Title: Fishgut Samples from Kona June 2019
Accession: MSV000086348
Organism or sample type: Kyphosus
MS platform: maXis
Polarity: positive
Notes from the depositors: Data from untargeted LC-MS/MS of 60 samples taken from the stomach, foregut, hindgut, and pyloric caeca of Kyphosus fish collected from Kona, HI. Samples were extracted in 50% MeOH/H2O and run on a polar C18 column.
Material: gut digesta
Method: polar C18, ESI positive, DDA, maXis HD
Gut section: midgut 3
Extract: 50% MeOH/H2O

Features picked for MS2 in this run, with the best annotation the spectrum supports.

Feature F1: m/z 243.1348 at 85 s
127.0503 999 C5H7N2O2+ (C6H12O2 lost)
110.0238 280 C5H4NO2+ (C6H15NO2 lost)
86.0969 122 C5H12N+ (C6H7NO4 lost)
128.0537 77
113.1074 67 C6H13N2+ (C5H6O4 lost)
84.0453 66 C4H6NO+ (C7H13NO3 lost)
109.0387 65
110.0721 58
141.1015 57
99.0448 40 C5H7O2+ (C6H12N2O2 lost)
166.0876 37
117.0547 25
88.0401 24
123.0440 23
172.0089 21
129.1037 20
120.0839 19
82.0275 18
197.1295 17
129.0652 17
130.0849 17
98.0256 16
Interpretation: Ion C11H19N2O4+, likely [M+H]+ of C11H18N2O4; structure open. Likely class: Diazines.

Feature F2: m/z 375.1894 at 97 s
201.1228 999 C9H17N2O3+ (C6H10N2O4 lost)
86.0968 316 C5H12N+
156.1023 239 C8H14NO2+
143.1194 183
141.1016 154 C7H13N2O+
183.1134 109 C9H15N2O2+ (C6H12N2O5 lost)
229.1177 103 C10H17N2O4+ (C5H10N2O3 lost)
202.1256 102
129.1027 84 C6H13N2O+
171.1152 79
84.0807 69 C5H10N+
84.0460 66
187.1456 61
201.0921 50 C13H13O2+ (C2H14N4O5 lost)
110.0699 49
159.0785 42
184.0970 41 C9H14NO3+ (C6H13N3O4 lost)
102.0565 40
147.0762 40
142.0904 38
148.0589 37
177.0930 34
Interpretation: Ion C15H27N4O7+, likely [M+H]+ of C15H26N4O7; structure open. Likely class: Polypeptides.
Structure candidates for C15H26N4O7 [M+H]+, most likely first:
- Asp-Ile-Gln, CCC(C)C(NC(=O)C(N)CC(=O)O)C(=O)NC(CCC(N)=O)C(=O)O (7%)
- Asp-Leu-Gln, CC(C)CC(NC(=O)C(N)CC(=O)O)C(=O)NC(CCC(N)=O)C(=O)O (3%)
- not listed (90%)

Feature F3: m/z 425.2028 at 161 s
223.1077 999 C11H15N2O3+
136.0747 543 C6H8N4+•
120.0809 515 C8H10N+
251.1017 190
224.1134 170
231.1148 116
178.0892 114
195.0869 104 C7H15O6+
186.0914 86 C12H12NO+
249.1231 80 C13H17N2O3+ (C6H12N2O4 lost)
129.1031 72 C6H13N2O+
166.0861 64 C9H12NO2+
204.1019 64 C12H14NO2+
244.1314 59
175.0902 57
148.0632 51
84.0462 50
185.0539 50
135.0690 49
160.0778 48
Interpretation: Ion C19H29N4O7+, likely [M+H]+ of C19H28N4O7; structure open. Likely class: Polypeptides.
Structure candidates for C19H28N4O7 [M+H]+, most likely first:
- CC(C)C(NC(=O)CNC(=O)C(Cc1ccc(O)cc1)NC(=O)C(N)CO)C(=O)O (in silico) (9%)
- CC(C)C(NC(=O)C(Cc1ccc(O)cc1)NC(=O)C(N)CO)C(=O)NCC(=O)O (in silico) (6%)
- not listed (85%)

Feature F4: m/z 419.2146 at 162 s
173.1289 999 C8H17N2O2+
201.0873 488 C8H13N2O4+
86.0967 300 C5H12N+
201.1243 137 C9H17N2O3+
202.0901 131
155.0810 118 C7H11N2O2+
174.1327 110
102.0560 99 C4H8NO2+
175.1177 75
110.0710 64 C5H8N3+
243.1346 62 C11H19N2O4+ (C6H12N2O4 lost)
189.0895 54
202.1265 52
185.1676 50
84.0463 48
90.0554 48 C3H8NO2+
143.1198 45
185.0924 45 C8H13N2O3+
136.0634 43
187.0687 42
203.1046 41
215.1386 38
Interpretation: Ion C17H31N4O8+, likely [M+H]+ of C17H30N4O8; structure open.

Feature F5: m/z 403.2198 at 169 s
157.1338 999 C8H17N2O+
201.0883 781 C8H13N2O4+
86.0966 742 C5H12N+
84.0455 225 C4H6NO+
102.0552 223 C4H8NO2+
129.1020 220 C6H13N2O+
203.1043 220
143.1174 215 C7H15N2O+
110.0714 212 C5H8N3+
159.1115 199
173.1293 199 C8H17N2O2+
116.0710 193 C5H10NO2+
136.0641 192 C7H8N2O+•
185.1288 191 C9H17N2O2+
215.1391 145 C10H19N2O3+ (C7H12N2O4 lost)
199.1053 142
202.0903 129
187.1102 116 C11H13N3+•
141.1030 115 C7H13N2O+
156.0752 115
243.1369 105 C14H17N3O+•
152.0552 103 C4H10NO5+
Interpretation: Ion C17H31N4O7+, likely [M+H]+ of C17H30N4O7; structure open. Likely class: Polypeptides.
Structure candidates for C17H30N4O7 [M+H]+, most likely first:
- CC(C)CC(NC(=O)C(C)N)C(=O)NC(CCC(=O)O)C(=O)NC(C)C(=O)O (in silico) (6%)
- CC(C)CC(NC(=O)C(C)N)C(=O)NC(C)C(=O)NC(CCC(=O)O)C(=O)O (4%)
- CCC(C)C(NC(=O)C(C)N)C(=O)NC(CCC(=O)O)C(=O)NC(C)C(=O)O (in silico) (4%)
- not listed (86%)

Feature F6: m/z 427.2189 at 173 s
215.1393 999 C10H19N2O3+
185.0939 335
136.0761 225 C8H10NO+
213.0886 220
129.1022 170 C6H13N2O+
86.0964 148 C5H12N+
110.0711 138 C5H8N3+
185.1649 128 C10H21N2O+
120.0814 126 C8H10N+
102.0554 121 C4H8NO2+
84.0809 119 C5H10N+
216.1416 112
173.1290 96 C8H17N2O2+
183.1134 92 C9H15N2O2+
169.1366 86
84.0448 81 C4H6NO+
244.1293 81 C10H18N3O4+ (C9H13NO3 lost)
199.1823 72
201.1240 72 C9H17N2O3+
101.0721 70 C4H9N2O+
187.1072 65 C8H15N2O3+
309.1309 65
Interpretation: Ion C19H31N4O7+, likely [M+H]+ of C19H30N4O7; structure open.
Structure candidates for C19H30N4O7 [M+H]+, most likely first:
- CC(C)C(NC(=O)C1CCCN1C(=O)C(CC(=O)O)NC(=O)C1CCCN1)C(=O)O (in silico) (16%)
- not listed (84%)

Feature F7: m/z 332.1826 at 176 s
187.1082 999 C8H15N2O3+ (C6H11NO3 lost)
229.1544 685 C11H21N2O3+ (C3H5NO3 lost)
233.1134 478 C9H17N2O5+ (C5H9NO lost)
169.0974 396 C8H13N2O2+ (C6H13NO4 lost)
129.1020 370 C6H13N2O+
118.0861 345 C5H12NO2+
110.0704 343
86.0975 311 C5H12N+
152.0712 289 C8H10NO2+ (C6H16N2O4 lost)
173.0925 286 C7H13N2O3+ (C7H13NO3 lost)
198.0773 282 C9H12NO4+ (C5H14N2O2 lost)
127.0877 224 C6H11N2O+
215.1013 212
84.0816 207 C5H10N+
217.1166 187
171.1118 169
120.0806 156 C8H10N+
136.0773 134
143.1178 134 C7H15N2O+ (C7H11NO5 lost)
230.1609 132
141.1045 114
142.0873 111 C7H12NO2+ (C7H14N2O4 lost)
Interpretation: Ion C14H26N3O6+, likely [M+H]+ of C14H25N3O6; structure open.
Structure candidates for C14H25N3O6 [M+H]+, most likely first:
- Asp-Val-Val, CC(C)C(NC(=O)C(NC(=O)C(N)CC(=O)O)C(C)C)C(=O)O (11%)
- not listed (89%)

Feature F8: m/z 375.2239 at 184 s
173.1288 999 C8H17N2O2+
86.0969 332 C5H12N+
129.1031 197 C6H13N2O+
143.1177 147 C7H15N2O+
174.1317 137
159.0757 135
110.0718 114 C5H8N3+
128.1068 106 C7H14NO+
244.1675 106
201.1240 103 C9H17N2O3+ (C7H14N2O3 lost)
120.0807 99 C8H10N+
84.0818 96 C5H10N+
175.1089 86 C7H15N2O3+
187.1081 83 C8H15N2O3+ (C8H16N2O3 lost)
136.0761 80 C8H10NO+
147.1111 75
88.0400 69 C3H6NO2+
159.1132 67 C7H15N2O2+
114.0552 61 C5H8NO2+
187.0698 59
171.1123 56 C8H15N2O2+
156.0766 55 C6H10N3O2+
Interpretation: Ion C16H31N4O6+, likely [M+H]+ of C16H30N4O6; structure open.

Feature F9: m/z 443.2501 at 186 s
171.1497 999 C9H19N2O+
227.1030 827 C10H15N2O4+
229.1546 474 C11H21N2O3+
116.0711 460 C5H10NO2+
199.1443 431 C10H19N2O2+
215.1384 269 C10H19N2O3+
171.1118 207
201.1234 207 C9H17N2O3+
86.0971 200 C5H12N+
228.1351 194 C10H18N3O3+
129.1014 177
229.1199 177 C10H17N2O4+
110.0718 174 C5H8N3+
217.1186 172 C9H17N2O4+
172.1527 155
209.0926 155 C10H13N2O3+
200.1406 143 C9H18N3O2+
228.1042 141
186.1235 139 C8H16N3O2+
173.1289 129 C8H17N2O2+
181.0971 129 C9H13N2O2+
84.0447 117 C4H6NO+
Interpretation: Ion C20H35N4O7+, likely [M+H]+ of C20H34N4O7; structure open. Likely class: Carboxylic acids and derivatives.
Structure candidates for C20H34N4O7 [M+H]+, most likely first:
- CC(C)C(N)C(=O)NC(C(=O)NC(CCC(=O)O)C(=O)N1CCCC1C(=O)O)C(C)C (in silico) (15%)
- CCC(C)C(NC(=O)C(C)(C)N)C(=O)NC(CCC(=O)O)C(=O)N1CCCC1C(=O)O (in silico) (4%)
- not listed (81%)

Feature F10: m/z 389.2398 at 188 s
143.1184 999 C7H15N2O+
86.0971 244 C5H12N+
129.1026 207 C6H13N2O+
171.1130 200 C8H15N2O2+
219.1350 110 C9H19N2O4+ (C8H14N2O2 lost)
173.1288 109 C8H17N2O2+
144.1220 80
201.1243 80 C9H17N2O3+ (C8H16N2O3 lost)
110.0714 67 C5H8N3+
217.1175 64
229.1560 63 C11H21N2O3+ (C6H12N2O3 lost)
187.1435 55 C9H19N2O2+
187.1091 51 C8H15N2O3+
159.0927 50 C10H11N2+
136.0760 41 C8H10NO+
120.0800 34
102.0557 33
130.0509 32
159.1125 30
172.1151 28
157.0967 27
120.0681 26
Interpretation: Ion C17H33N4O6+, likely [M+H]+ of C17H32N4O6; structure open.

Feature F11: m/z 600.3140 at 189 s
223.1558 999 C11H19N4O+
396.2032 669
251.1507 533
187.1079 422 C8H15N2O3+
414.2144 408 C21H28N5O4+ (C8H14N2O3 lost)
110.0714 293 C5H8N3+
350.1716 265
244.1301 212
178.1336 206 C10H16N3+
397.2070 185
600.3126 172 C29H42N7O7+ precursor
224.1596 166
136.0767 112 C8H10NO+
415.2180 102
138.0667 81 C6H8N3O+
252.1533 71
199.1813 69 C11H23N2O+
147.0772 65 C5H11N2O3+
86.0959 62 C5H12N+
261.1248 62 C14H17N2O3+
351.1753 60
206.1300 53 C11H16N3O+
Interpretation: Ion C29H42N7O7+, likely [M+H]+ of C29H41N7O7; structure open. Likely class: Polypeptides.
Structure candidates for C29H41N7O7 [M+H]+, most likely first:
- CCC(C)C(NC(=O)C(N)Cc1cnc[nH]1)C(=O)NC(Cc1ccc(O)cc1)C(=O)N1CCCC1C(=O)NC(C)C(=O)O (in silico) (10%)
- CC(C)CC(NC(=O)C(N)Cc1cnc[nH]1)C(=O)NC(Cc1ccc(O)cc1)C(=O)N1CCCC1C(=O)NC(C)C(=O)O (in silico) (4%)
- not listed (86%)

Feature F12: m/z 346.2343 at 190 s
86.0970 999 C5H12N+
199.1807 358 C11H23N2O+ (C5H9NO4 lost)
129.1029 221 C6H13N2O+
110.0712 153 C5H8N3+
120.0805 133 C8H10N+
215.1396 123 C10H19N2O3+ (C6H13NO2 lost)
155.1178 103 C8H15N2O+ (C8H17NO4 lost)
201.1233 89 C9H17N2O3+ (C7H15NO2 lost)
84.0819 87 C5H10N+
116.0713 73 C5H10NO2+
200.1422 69
156.0772 68 C6H10N3O2+ (C10H22O3 lost)
187.1449 65 C9H19N2O2+ (C7H13NO3 lost)
233.1504 64 C10H21N2O4+ (C6H11NO lost)
130.0499 63 C5H8NO3+
143.1176 60 C7H15N2O+
141.1025 60 C7H13N2O+
147.1144 59
87.0994 57
102.0550 48 C4H8NO2+
130.0868 46 C6H12NO2+
136.0771 44
Interpretation: Ion C16H32N3O5+, likely [M+H]+ of C16H31N3O5; structure open. Likely class: Polypeptides.

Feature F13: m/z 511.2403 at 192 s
136.0762 999 C8H10NO+
182.0809 845 C9H12NO3+
86.0968 711 C5H12N+
187.1441 703 C9H19N2O2+
297.1088 682 C13H17N2O6+
217.0820 572 C8H13N2O5+
215.1400 505 C10H19N2O3+
189.0885 400
197.1288 362 C10H17N2O2+
165.0546 359 C9H9O3+
129.1015 325
110.0715 319 C5H8N3+
142.1225 313 C8H16NO+
171.0756 296
173.1281 291 C8H17N2O2+
187.1084 272 C8H15N2O3+
120.0807 268 C8H10N+
251.1013 252
262.0758 237
203.1040 235 C8H15N2O4+
152.1087 200
300.1541 196
Interpretation: Ion C23H35N4O9+, likely [M+H]+ of C23H34N4O9; structure open. Likely class: Polypeptides.
Structure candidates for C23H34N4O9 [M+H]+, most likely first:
- CC(C)CC(N)C(=O)NC(C(=O)NC(CC(=O)O)C(=O)NC(Cc1ccc(O)cc1)C(=O)O)C(C)O (in silico) (14%)
- CCC(C)C(N)C(=O)NC(C(=O)NC(CC(=O)O)C(=O)NC(Cc1ccc(O)cc1)C(=O)O)C(C)O (in silico) (5%)
- not listed (81%)

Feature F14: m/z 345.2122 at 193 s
200.1398 999 C9H18N3O2+ (C6H11NO3 lost)
86.0966 878 C5H12N+
155.1182 760 C8H15N2O+ (C7H14N2O4 lost)
141.1029 659 C7H13N2O+
183.1131 551 C9H15N2O2+ (C6H14N2O3 lost)
129.1023 420 C6H13N2O+
116.0703 221 C5H10NO2+
120.0810 183 C8H10N+
110.0704 181
138.0912 168 C8H12NO+
84.0812 163 C5H10N+
98.0238 126 C4H4NO2+
118.0868 116 C5H12NO2+
166.0867 115 C9H12NO2+ (C6H17N3O3 lost)
201.1417 99
84.0445 98 C4H6NO+
201.1248 97 C9H17N2O3+ (C6H12N2O2 lost)
156.1209 97
143.1176 95 C7H15N2O+
241.1545 88 C12H21N2O3+ (C3H8N2O2 lost)
87.1000 87
113.1079 83 C6H13N2+
Interpretation: Ion C15H29N4O5+, likely [M+H]+ of C15H28N4O5; structure open.
Structure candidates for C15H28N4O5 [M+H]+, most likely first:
- Asn-Leu-Val, CC(C)CC(NC(=O)C(N)CC(N)=O)C(=O)NC(C(=O)O)C(C)C (15%)
- Asn-Ile-Val, CCC(C)C(NC(=O)C(N)CC(N)=O)C(=O)NC(C(=O)O)C(C)C (11%)
- not listed (74%)

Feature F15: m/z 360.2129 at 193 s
215.1395 999 C10H19N2O3+ (C6H11NO3 lost)
197.1287 676 C10H17N2O2+ (C6H13NO4 lost)
86.0968 561 C5H12N+
129.0662 277 C5H9N2O2+
170.1181 262 C9H16NO2+ (C7H14N2O4 lost)
102.0551 241 C4H8NO2+
84.0451 195 C4H6NO+
216.1431 128
129.1021 91 C6H13N2O+
198.1320 85
110.0716 82 C5H8N3+
118.0870 75 C5H12NO2+
116.0707 72 C5H10NO2+
84.0814 53 C5H10N+
120.0811 51 C8H10N+
130.0681 44
169.1340 42 C9H17N2O+ (C7H13NO5 lost)
243.1350 38
143.1196 37
152.1077 35
231.1706 34
171.1196 31
Interpretation: Ion C16H30N3O6+, likely [M+H]+ of C16H29N3O6; structure open.
Structure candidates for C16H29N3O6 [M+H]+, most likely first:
- Glu-Ile-Val, CCC(C)C(NC(=O)C(N)CCC(=O)O)C(=O)NC(C(=O)O)C(C)C (12%)
- Glu-Leu-Val, CC(C)CC(NC(=O)C(N)CCC(=O)O)C(=O)NC(C(=O)O)C(C)C (8%)
- not listed (80%)

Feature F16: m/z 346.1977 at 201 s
86.0964 999 C5H12N+
201.1240 987 C9H17N2O3+ (C6H11NO3 lost)
187.1446 972 C9H19N2O2+ (C6H9NO4 lost)
244.1660 840 C11H22N3O3+ (C4H6O3 lost)
129.1023 413 C6H13N2O+
147.1128 373 C6H15N2O2+ (C9H13NO4 lost)
156.1024 363 C8H14NO2+ (C7H14N2O4 lost)
130.0870 258 C6H12NO2+
187.1084 215 C8H15N2O3+ (C7H13NO3 lost)
183.1125 209 C9H15N2O2+ (C6H13NO4 lost)
169.1348 201 C9H17N2O+ (C6H11NO5 lost)
173.1282 192 C8H17N2O2+ (C7H11NO4 lost)
215.1382 189
120.0809 186 C8H10N+
110.0716 180 C5H8N3+
84.0814 168 C5H10N+
141.1026 161 C7H13N2O+
226.1548 159 C11H20N3O2+ (C4H8O4 lost)
142.1235 141 C8H16NO+
245.1691 140
198.0747 126
116.0702 123 C5H10NO2+
Interpretation: Ion C15H28N3O6+, likely [M+H]+ of C15H27N3O6; structure open.

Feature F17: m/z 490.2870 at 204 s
242.1142 999 C10H16N3O4+
185.0925 614 C8H13N2O3+
143.1183 559 C7H15N2O+
260.1245 424 C10H18N3O5+
130.0864 340 C6H12NO2+
86.0967 282 C5H12N+
175.1086 270 C7H15N2O3+
171.1129 259 C8H15N2O2+
345.2135 244 C15H29N4O5+ (C6H11NO3 lost)
203.1034 190 C8H15N2O4+
198.0891 151 C10H14O4+•
136.0755 128 C8H10NO+
243.1169 126
159.0774 101 C6H11N2O3+
157.0982 91 C7H13N2O2+
201.1236 89 C9H17N2O3+
215.1402 85 C10H19N2O3+
120.0808 82 C8H10N+
200.1397 82 C9H18N3O2+
141.0661 78 C6H9N2O2+
173.1279 76 C8H17N2O2+
373.2069 75
Interpretation: Ion C21H40N5O8+, likely [M+H]+ of C21H39N5O8; structure open. Likely class: Polypeptides.

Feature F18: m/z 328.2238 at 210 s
215.1397 999 C10H19N2O3+ (C6H11NO lost)
123.0802 657 C8H11O+
136.0759 634 C8H10NO+ (C8H20N2O3 lost)
85.0291 580 C4H5O2+
151.0762 316 C9H11O2+ (C7H19N3O2 lost)
86.0969 311 C5H12N+
110.0709 261 C5H8N3+
129.1024 222 C6H13N2O+ (C10H17NO3 lost)
95.0858 217 C7H11+
120.0808 194 C8H10N+
169.0862 135 C9H13O3+ (C7H17N3O lost)
253.1094 91
159.0930 91 C10H11N2+ (C6H19NO4 lost)
216.1438 88
119.0495 79 C8H7O+
105.0710 77 C8H9+
81.0710 71 C6H9+
169.1338 67 C9H17N2O+ (C7H13NO3 lost)
130.0657 60 C9H8N+ (C7H22N2O4 lost)
144.1034 59
166.0619 57 C7H8N3O2+ (C9H22O2 lost)
271.1213 57
Interpretation: Ion C16H30N3O4+, likely [M+H]+ of C16H29N3O4; structure open.

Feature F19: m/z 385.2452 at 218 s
229.1558 999 C11H21N2O3+ (C7H12N2O2 lost)
129.1027 363 C6H13N2O+
215.1404 201 C10H19N2O3+ (C8H14N2O2 lost)
86.0968 188 C5H12N+
120.0802 185 C8H10N+
110.0714 141 C5H8N3+
230.1589 121
157.1346 97 C8H17N2O+
84.0807 73 C5H10N+
143.1176 73 C7H15N2O+
173.1284 58 C8H17N2O2+
116.0700 53 C5H10NO2+
171.1134 53 C8H15N2O2+
136.0750 47
130.0651 41 C9H8N+
84.0443 40 C4H6NO+
183.1483 39
157.0988 37
244.1649 37
216.1418 34
170.0634 34
199.1799 32
Interpretation: Ion C18H33N4O5+, likely [M+H]+ of C18H32N4O5; structure open.
Structure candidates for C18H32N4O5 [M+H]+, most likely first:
- CCC(C)C(NC(=O)C1CCCN1C(=O)C(NC(=O)CN)C(C)C)C(=O)O (in silico) (12%)
- CC(C)CC(NC(=O)C1CCCN1C(=O)C(NC(=O)CN)C(C)C)C(=O)O (in silico) (5%)
- not listed (83%)

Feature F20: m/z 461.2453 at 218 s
187.1443 999 C9H19N2O2+
215.1395 317 C10H19N2O3+
86.0969 310 C5H12N+
116.0709 245 C5H10NO2+
120.0815 175 C8H10N+
185.1647 155 C10H21N2O+
247.1120 143
229.1187 137 C10H17N2O4+
188.1470 127
104.0524 118 C4H10NS+
183.1129 107 C9H15N2O2+
251.1031 98 C12H15N2O4+
201.1248 86 C9H17N2O3+
157.1331 84 C8H17N2O+
244.1648 77 C11H22N3O3+
110.0715 77 C5H8N3+
129.1024 76 C6H13N2O+
173.1297 65 C8H17N2O2+
136.0763 64 C8H10NO+
143.1187 61 C7H15N2O+
216.1435 51
101.0718 51 C4H9N2O+
Interpretation: Ion C20H37N4O6S+, likely [M+H]+ of C20H36N4O6S; structure open.

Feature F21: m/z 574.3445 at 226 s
199.1810 999 C11H23N2O+
227.1761 752 C12H23N2O2+
356.2184 576 C17H30N3O5+
215.1397 439 C10H19N2O3+
243.1346 275 C11H19N2O4+
86.0968 251 C5H12N+
197.1291 175 C10H17N2O2+
200.1844 127
357.2210 109
228.1792 101
348.1775 89 C14H26N3O7+
219.1347 76 C9H19N2O4+
225.1245 73 C11H17N2O3+
106.0501 72 C3H8NO3+
231.0983 60 C9H15N2O5+
330.1674 60 C14H24N3O6+
203.1032 57 C8H15N2O4+
216.1431 51
469.3017 42 C23H41N4O6+ (C3H7NO3 lost)
229.1552 41 C11H21N2O3+
328.2232 40
441.3052 38
Interpretation: Ion C26H48N5O9+, likely [M+H]+ of C26H47N5O9; structure open.

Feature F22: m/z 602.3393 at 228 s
185.1650 999 C10H21N2O+
243.1347 788 C11H19N2O4+
213.1602 758 C11H21N2O2+
86.0962 525 C5H12N+
259.0930 388 C10H15N2O6+
215.1390 369 C10H19N2O3+
372.1787 368
132.1019 364 C6H14NO2+
203.1030 333 C8H15N2O4+
120.0814 317 C8H10N+
342.2039 308 C16H28N3O5+
136.0759 292 C8H10NO+
197.1289 287 C10H17N2O2+
241.0831 253 C10H13N2O5+
201.1242 233 C9H17N2O3+
231.1025 225 C14H15O3+
471.2425 215
288.1395 206
229.1555 200 C11H21N2O3+
213.0869 189 C9H13N2O4+
102.0545 185 C4H8NO2+
228.1347 160 C10H18N3O3+
Interpretation: Ion C27H48N5O10+, likely [M+H]+ of C27H47N5O10; structure open.

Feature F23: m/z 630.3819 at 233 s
297.1566 999
315.1667 870
400.2554 571
428.2500 534 C19H34N5O6+
287.1723 405 C12H23N4O4+
410.2398 392
86.0965 384 C5H12N+
269.1613 305
630.3823 255 C28H52N7O9+ precursor
382.2455 235
228.1347 219 C10H18N3O3+
171.1132 210 C8H15N2O2+
199.1812 191 C11H23N2O+
298.1588 168
227.1762 167 C12H23N2O2+
401.2598 152
383.2305 151 C18H31N4O5+
173.1280 143 C8H17N2O2+
203.1394 142 C9H19N2O3+
201.1241 140 C9H17N2O3+
240.1344 134 C11H18N3O3+
316.1712 133
Interpretation: Ion C28H52N7O9+, likely [M+H]+ of C28H51N7O9; structure open.

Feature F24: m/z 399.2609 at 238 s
229.1553 999 C11H21N2O3+ (C8H14N2O2 lost)
143.1183 537 C7H15N2O+
86.0968 330 C5H12N+
230.1574 122
110.0721 120 C5H8N3+
116.0709 106 C5H10NO2+
159.0932 102
171.1129 100 C8H15N2O2+
129.1025 99 C6H13N2O+
170.0593 97
120.0820 90 C8H10N+
183.1500 70 C10H19N2O+
215.1388 68 C10H19N2O3+ (C9H16N2O2 lost)
130.0663 54 C9H8N+
157.0980 48 C7H13N2O2+
136.0787 47
166.0601 45
255.1086 38
255.1431 35
251.1485 28
144.1200 28
235.1165 28
Interpretation: Ion C19H35N4O5+, likely [M+H]+ of C19H34N4O5; structure open. Likely class: Polypeptides.

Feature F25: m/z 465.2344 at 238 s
120.0812 999 C8H10N+
136.0757 394 C8H10NO+
86.0968 362 C5H12N+
191.1179 288 C11H15N2O+
188.0704 183 C11H10NO2+
143.1180 158 C7H15N2O+
166.0870 148 C9H12NO2+
201.1232 145 C9H17N2O3+
156.0777 119 C6H10N3O2+
110.0713 117 C5H8N3+
157.1346 113 C8H17N2O+
207.1135 112 C11H15N2O2+
235.1454 112 C13H19N2O2+
173.1290 102 C8H17N2O2+
159.0899 96
247.1288 95 C10H19N2O5+
129.1028 88 C6H13N2O+
171.1122 82 C8H15N2O2+
205.0997 79
277.1205 76
84.0447 75 C4H6NO+
235.1065 73
Interpretation: Ion C22H33N4O7+, likely [M+H]+ of C22H32N4O7; structure open.
